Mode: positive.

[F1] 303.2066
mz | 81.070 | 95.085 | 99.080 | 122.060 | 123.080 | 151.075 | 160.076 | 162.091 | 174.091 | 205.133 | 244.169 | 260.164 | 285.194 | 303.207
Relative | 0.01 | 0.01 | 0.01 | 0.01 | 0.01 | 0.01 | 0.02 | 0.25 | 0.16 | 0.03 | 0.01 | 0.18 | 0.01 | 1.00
annotation | - | - | C6H11O+ | - | - | - | C10H10NO+ | C10H12NO+ | C11H12NO+ | C12H17N2O+ loss of C6H10O | - | C16H22NO2+ loss of C2H5N | - | C18H27N2O2+ (precursor)
Best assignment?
C18H27N2O2+; most likely C18H26N2O2 as [M+H]+. No structure assigned. Class: Indoles and derivatives. Retention 9.8 min.

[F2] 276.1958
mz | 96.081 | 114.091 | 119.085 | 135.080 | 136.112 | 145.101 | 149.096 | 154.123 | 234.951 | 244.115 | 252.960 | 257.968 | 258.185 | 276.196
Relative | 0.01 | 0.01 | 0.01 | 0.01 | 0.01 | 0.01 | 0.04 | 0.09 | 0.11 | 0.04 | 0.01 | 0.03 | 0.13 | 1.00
annotation | C6H10N+ | C6H12NO+ | C9H11+ | C9H11O+ | C9H14N+ | C11H13+ | C10H13O+ | C9H16NO+ | - | - | - | - | C17H24NO+ loss of H2O | C17H26NO2+ (precursor)
What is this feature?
Composition C17H26NO2+; not identified further. Retention 9.9 min.
Chance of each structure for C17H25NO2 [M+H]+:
12% Magellanine, CC1=CC(=O)C23CC4CN(C)CCC4C2C(O)CC3C1
9% Lycoflexine, CC1CC(=O)C23CCCN4CCCC2(C4)C(=O)CC3C1
8% CC1=CC(=O)C23CCCN(C)CC=CC2C(O)CC3C1
71% other

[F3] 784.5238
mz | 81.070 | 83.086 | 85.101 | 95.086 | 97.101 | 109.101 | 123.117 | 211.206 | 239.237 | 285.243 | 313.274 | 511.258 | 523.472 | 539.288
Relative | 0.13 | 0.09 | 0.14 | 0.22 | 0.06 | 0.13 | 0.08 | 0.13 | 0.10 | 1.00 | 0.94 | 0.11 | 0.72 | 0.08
annotation | C6H9+ | C6H11+ | C6H13+ | C7H11+ | C7H13+ | C8H13+ | C9H15+ | C14H27O+ | C16H31O+ | C17H33O3+ | C19H37O3+ | C23H43O10S+ | C33H63O4+ | C25H47O10S+
What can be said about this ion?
SQDG 14:0_16:0, C39H74O12S, [M+NH4]+; sulfoquinovosyldiacylglycerol by its class-specific fragments. Branching and the place of the chain on the backbone are not determined. Retention 10.0 min.

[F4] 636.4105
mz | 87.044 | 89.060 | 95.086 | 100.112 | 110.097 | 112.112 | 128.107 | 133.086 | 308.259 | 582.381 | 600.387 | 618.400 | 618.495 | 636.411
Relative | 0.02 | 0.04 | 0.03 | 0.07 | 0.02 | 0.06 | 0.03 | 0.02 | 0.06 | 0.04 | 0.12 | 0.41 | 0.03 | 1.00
annotation | C4H7O2+ | - | C7H11+ | C6H14N+ | C7H12N+ | C7H14N+ | C7H14NO+ | - | C19H34NO2+ | C35H52NO6+ loss of 3 H2O | - | C35H56NO8+ loss of H2O | - | C35H58NO9+ (precursor)
What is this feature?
Level 4: C35H57NO9 | [M+H]+. Retention 10.0 min.

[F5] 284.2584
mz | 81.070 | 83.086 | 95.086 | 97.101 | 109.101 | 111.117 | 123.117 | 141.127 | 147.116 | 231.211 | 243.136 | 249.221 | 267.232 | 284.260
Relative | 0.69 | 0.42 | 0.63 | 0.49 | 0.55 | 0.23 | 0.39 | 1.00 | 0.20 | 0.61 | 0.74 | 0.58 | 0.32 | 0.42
annotation | C6H9+ | C6H11+ | C7H11+ | C7H13+ | C8H13+ | C8H15+ | C9H15+ | C9H17O+ | C11H15+ | C17H27+ loss of 2 H2O + NH3 | - | C17H29O+ loss of H2O + NH3 | C17H31O2+ loss of NH3 | C17H34NO2+ (precursor)
Annotation?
Composition C17H34NO2+; not identified further. Retention 10.0 min.

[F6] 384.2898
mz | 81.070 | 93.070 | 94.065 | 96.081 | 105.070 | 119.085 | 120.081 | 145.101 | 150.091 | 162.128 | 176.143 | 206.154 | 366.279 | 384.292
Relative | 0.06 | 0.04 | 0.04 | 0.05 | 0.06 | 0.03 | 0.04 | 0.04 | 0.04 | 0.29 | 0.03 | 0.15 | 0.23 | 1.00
annotation | C6H9+ | C7H9+ | C6H8N+ | C6H10N+ | C8H9+ | C9H11+ | C8H10N+ | C11H13+ | C9H12NO+ | C11H16N+ | C12H18N+ | C13H20NO+ | C25H36NO+ loss of H2O | C25H38NO2+ (precursor)
What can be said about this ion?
Composition C25H38NO2+; not identified further. Retention 10.1 min.

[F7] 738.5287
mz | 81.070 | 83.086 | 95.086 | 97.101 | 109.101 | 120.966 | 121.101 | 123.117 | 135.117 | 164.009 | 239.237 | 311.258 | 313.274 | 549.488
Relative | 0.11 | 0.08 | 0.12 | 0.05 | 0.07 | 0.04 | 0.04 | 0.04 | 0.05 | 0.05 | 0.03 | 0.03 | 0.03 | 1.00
annotation | C6H9+ | C6H11+ | C7H11+ | C7H13+ | C8H13+ | - | C9H13+ | C9H15+ | C10H15+ | - | - | - | - | C35H65O4+
Annotation?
phosphatidylglycerol (or its isomer BMP); PG 32:1; C38H73O10P; [M+NH4]+. Only the total of carbons and double bonds is known. Retention 10.1 min.

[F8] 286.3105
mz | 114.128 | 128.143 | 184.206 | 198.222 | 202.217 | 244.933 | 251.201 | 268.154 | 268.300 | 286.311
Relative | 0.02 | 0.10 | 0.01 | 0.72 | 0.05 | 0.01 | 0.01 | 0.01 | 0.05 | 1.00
annotation | - | C8H18N+ | - | C13H28N+ loss of C5H12O | C12H28NO+ loss of C6H12 | - | - | - | C18H38N+ loss of H2O | C18H40NO+ (precursor)
What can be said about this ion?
C18H40NO+; most likely C18H39NO as [M+H]+. No structure assigned. Retention 10.1 min.

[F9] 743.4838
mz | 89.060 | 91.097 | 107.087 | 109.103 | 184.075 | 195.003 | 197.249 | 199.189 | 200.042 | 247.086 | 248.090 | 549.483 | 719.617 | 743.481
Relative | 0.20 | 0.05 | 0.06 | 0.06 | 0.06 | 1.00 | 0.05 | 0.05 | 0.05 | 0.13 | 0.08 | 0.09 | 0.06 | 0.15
annotation | - | - | - | - | - | C3H9NaO6P+ | - | - | - | - | - | - | - | C38H73NaO10P+ (precursor)
Annotation?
C38H73NaO10P+; most likely C38H73O10P as [M+Na]+. No structure assigned. Class: Glycerophospholipids. Retention 10.1 min.

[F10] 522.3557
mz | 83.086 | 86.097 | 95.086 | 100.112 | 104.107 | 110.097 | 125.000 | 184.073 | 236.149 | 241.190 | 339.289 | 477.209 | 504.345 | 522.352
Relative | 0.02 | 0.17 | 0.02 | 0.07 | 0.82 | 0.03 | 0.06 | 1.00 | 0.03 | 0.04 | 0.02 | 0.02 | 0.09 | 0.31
annotation | - | C5H12N+ | - | C6H14N+ | C5H14NO+ | - | C2H6O4P+ | C5H15NO4P+ | - | - | - | - | C26H51NO6P+ loss of H2O | C26H53NO7P+ (precursor)
Annotation?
Lipid: LPC 18:1 (C26H52NO7P, [M+H]+). Retention 10.1 min.

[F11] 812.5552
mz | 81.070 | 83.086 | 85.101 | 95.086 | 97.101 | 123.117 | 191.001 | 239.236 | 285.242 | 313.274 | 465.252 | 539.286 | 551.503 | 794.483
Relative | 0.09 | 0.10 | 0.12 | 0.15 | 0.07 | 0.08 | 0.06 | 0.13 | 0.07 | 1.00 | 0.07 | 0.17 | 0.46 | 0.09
annotation | C6H9+ | C6H11+ | C6H13+ | C7H11+ | C7H13+ | C9H15+ | C6H7O5S+ | C16H31O+ | C17H33O3+ | C19H37O3+ | C22H41O8S+ | - | C35H67O4+ | -
What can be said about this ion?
Fragments are those of a sulfoquinovosyldiacylglycerol. Mass fits SQDG 16:0_16:0, C41H78O12S, as [M+NH4]+. Retention 10.2 min.

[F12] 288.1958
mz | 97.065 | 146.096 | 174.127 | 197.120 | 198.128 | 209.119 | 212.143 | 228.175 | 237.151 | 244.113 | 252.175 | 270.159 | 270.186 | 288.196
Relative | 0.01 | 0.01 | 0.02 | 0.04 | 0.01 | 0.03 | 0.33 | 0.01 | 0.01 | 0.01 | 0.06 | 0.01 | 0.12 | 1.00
annotation | - | - | C12H16N+ | C14H15N+• | - | - | C15H18N+ loss of C3H8O2 | - | - | - | C18H22N+ loss of 2 H2O | - | C18H24NO+ loss of H2O | C18H26NO2+ (precursor)
What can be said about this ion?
Composition C18H26NO2+; not identified further. Retention 10.2 min.

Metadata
Source given for the study: environmental samples
Acquired on: Q Exactive
Material: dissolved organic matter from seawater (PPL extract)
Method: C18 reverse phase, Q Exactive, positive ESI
Extract: solid phase extraction (PPL), methanol
Data set: Lab ETNP 2017 and 2018
Accession: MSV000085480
